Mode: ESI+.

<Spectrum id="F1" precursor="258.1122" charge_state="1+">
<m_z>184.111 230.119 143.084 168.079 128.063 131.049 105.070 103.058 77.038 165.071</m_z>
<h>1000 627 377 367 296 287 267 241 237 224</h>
<label>"C13H14N+ loss of C2H2O3" "C14H16NO2+ loss of CO" "C11H11+" "" "" "C9H7O+" "C8H9+" "" "C6H5+" "C13H9+ loss of C2H7NO3"</label>
</Spectrum>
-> C15H16NO3+ fits the precursor and fragments; [M+H]+ of C15H15NO3. Structure not assigned. Observed at 20.7 min.

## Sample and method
Source given for the study: vinegar
Acquired on: Agilent 5977B,  TripleTOF5600
Material: commercial vinegar
Data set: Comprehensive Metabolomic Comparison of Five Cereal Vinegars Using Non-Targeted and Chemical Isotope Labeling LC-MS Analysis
